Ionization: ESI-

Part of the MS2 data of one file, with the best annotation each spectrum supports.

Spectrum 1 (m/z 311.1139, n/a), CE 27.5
• 57.0345 <102> C3H5O-
• 59.0139 <83> C2H3O2-
• 71.0139 <135> C3H3O2-
• 72.9931 <101> C2HO3-
• 73.0295 <216> C3H5O2-
• 83.0502 <97> C5H7O-
• 85.0297 <71> C4H5O2-
• 95.0502 <116> C6H7O-
• 99.0453 <88> C5H7O2-
• 107.0869 <117> C8H11-
• 109.0295 <151> C6H5O2-
• 109.0661 <71> C7H9O-
• 121.0660 <109> C8H9O-
• 135.0818 <136> C9H11O-
• 139.0765 <181> C8H11O2-
• 147.0818 <64> C10H11O-
• 147.1179 <105> C11H15-
• 153.0561 <60> C8H9O3-
• 165.0919 <63> C10H13O2-
• 169.1026 <76> C13H13-
• 171.0817 <195> C12H11O-
• 177.0923 <122> C11H13O2-
• 177.1289 <59> C12H17O-
• 187.1131 <585> C13H15O-
• 205.1235 <999> C13H17O2-
• 211.0763 <447> C14H11O2-
• 219.1033 <100> C13H15O3- (C2H4O4 lost)
• 227.0356 <115> C13H7O4- (C2H12O3 lost)
• 231.1029 <186> C14H15O3- (CH4O4 lost)
• 239.0712 <80> C15H11O3- (H8O4 lost)
• 249.1134 <355> C14H17O4- (CH2O3 lost)
• 255.0665 <420>
• 267.0666 <131>
• 267.1247 <168> C14H19O5- (CO2 lost)
• 283.0619 <77>
• 311.1132 <469> C15H19O7- (precursor)
Interpretation: Likely formula C15H20O7 ([M-H]-, ion C15H19O7-).

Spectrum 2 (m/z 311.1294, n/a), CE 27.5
• 183.0124 <8>
• 225.0921 <12>
• 239.1083 <45> C16H15O2- (C3H4O2 lost)
• 240.1154 <78> C16H16O2-•
• 241.1208 <8>
• 253.0871 <36> C16H13O3- (C3H6O lost)
• 254.1313 <41> C17H18O2-•
• 255.1392 <336> C17H19O2- (C2O2 lost)
• 256.1431 <20>
• 267.1033 <27> C17H15O3- (C2H4O lost)
• 268.1107 <85> C17H16O3-•
• 269.1157 <9>
• 283.1343 <285> C18H19O3- (CO lost)
• 284.1377 <24>
• 293.1184 <25> C19H17O3- (H2O lost)
• 296.1048 <30>
• 300.1010 <51>
• 311.1294 <999> C19H19O4- (precursor)
Interpretation: The ion is C19H19O4-.

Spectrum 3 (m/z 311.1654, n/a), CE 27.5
• 61.9883 <12>
• 119.9470 <10>
• 183.0120 <67>
• 199.0766 <418> C13H11O2-
• 200.0807 <23>
• 214.1002 <212> C14H14O2-•
• 215.1071 <62> C14H15O2- (C6H8O lost)
• 227.0719 <71> C14H11O3- (C6H12 lost)
• 227.1064 <23>
• 241.0872 <9>
• 242.0950 <400> C15H14O3-•
• 243.1020 <99>
• 246.0903 <41>
• 250.1002 <44> C17H14O2-•
• 268.1100 <10>
• 274.0851 <33>
• 283.1706 <115> C19H23O2- (CO lost)
• 284.1736 <10>
• 293.1544 <32> C20H21O2- (H2O lost)
• 311.1660 <999> C20H23O3- (precursor)
Interpretation: Likely formula C20H24O3 ([M-H]-, ion C20H23O3-).
Possible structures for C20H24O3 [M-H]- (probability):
  12-Hydroxysapriparaquinone, CC(C)=CCCc1c(C)ccc2c1C(=O)C(=O)C(C(C)C)=C2O, p=0.38
  CC(C)=CC1Oc2c(O)c(C(C)C)cc3ccc(C)c(c23)C1O, p=0.15
  none of these, p=0.47

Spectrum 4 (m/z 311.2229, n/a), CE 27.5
• 59.0139 <24>
• 61.9882 <19>
• 111.0827 <16>
• 121.1022 <32> C9H13-
• 125.0974 <28> C8H13O-
• 127.1131 <51> C8H15O-
• 131.0726 <20>
• 139.1130 <177> C9H15O-
• 147.0455 <19>
• 155.1081 <40> C9H15O2-
• 163.8017 <16>
• 165.0932 <16>
• 171.1029 <676> C9H15O3-
• 172.1064 <39>
• 183.0130 <24>
• 183.1026 <58> C10H15O3-
• 185.1187 <134> C10H17O3-
• 193.1237 <53> C12H17O2-
• 201.1133 <102> C10H17O4-
• 211.1343 <49> C12H19O3-
• 267.1027 <54>
• 268.1109 <22>
• 275.2021 <60> C18H27O2- (2 H2O lost)
• 281.0818 <31>
• 283.1331 <93>
• 293.2126 <243> C18H29O3- (H2O lost)
• 295.0975 <23>
• 296.1054 <30>
• 311.2230 <999> C18H31O4- (precursor)
Interpretation: The ion is C18H31O4-.

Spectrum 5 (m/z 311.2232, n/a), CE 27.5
• 57.0345 <14>
• 61.9883 <14>
• 119.9470 <14>
• 121.1029 <14>
• 125.0974 <37> C8H13O-
• 127.1130 <76> C8H15O-
• 129.0929 <16>
• 139.1130 <141> C9H15O-
• 150.0322 <17>
• 155.1078 <27>
• 171.1029 <698> C9H15O3-
• 172.1063 <25>
• 181.1237 <15>
• 183.1028 <46> C10H15O3-
• 185.1184 <111> C10H17O3-
• 197.1187 <27>
• 201.1136 <140> C10H17O4-
• 211.1348 <47> C12H19O3-
• 275.2019 <61> C18H27O2- (2 H2O lost)
• 293.2124 <190> C18H29O3- (H2O lost)
• 311.2231 <999> C18H31O4- (precursor)
Interpretation: The ion is C18H31O4-.

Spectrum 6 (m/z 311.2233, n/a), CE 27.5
• 57.0345 <30>
• 121.1025 <20>
• 123.0819 <23>
• 125.0975 <36> C8H13O-
• 127.1132 <55> C8H15O-
• 139.1131 <223> C9H15O-
• 155.1092 <29>
• 167.1083 <22>
• 171.1030 <879> C9H15O3-
• 172.1059 <47>
• 183.1027 <99> C10H15O3-
• 185.1183 <228> C10H17O3-
• 201.1134 <119> C10H17O4-
• 239.1445 <42>
• 275.2022 <67> C18H27O2- (2 H2O lost)
• 281.0722 <25>
• 293.2126 <309> C18H29O3- (H2O lost)
• 294.2175 <25>
• 295.0876 <39>
• 311.2230 <999> C18H31O4- (precursor)
Interpretation: The ion is C18H31O4-.

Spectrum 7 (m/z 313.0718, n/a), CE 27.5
• 109.0296 <136> C6H5O2-
• 123.0454 <51> C7H7O2-
• 133.0297 <298> C8H5O2-
• 135.0453 <34>
• 151.0403 <70> C8H7O3-
• 159.0452 <45> C10H7O2-
• 161.0246 <999> C9H5O3-
• 162.0280 <42>
• 203.0345 <20>
• 269.0822 <24>
• 313.0728 <64> C17H13O6- (precursor)
Interpretation: The ion is C17H13O6-.

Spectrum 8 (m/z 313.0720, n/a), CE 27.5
• 123.0455 <45> C7H7O2-
• 133.0297 <323> C8H5O2-
• 151.0403 <66> C8H7O3-
• 161.0246 <999> C9H5O3-
• 162.0281 <40>
Interpretation: The ion is C17H13O6-.
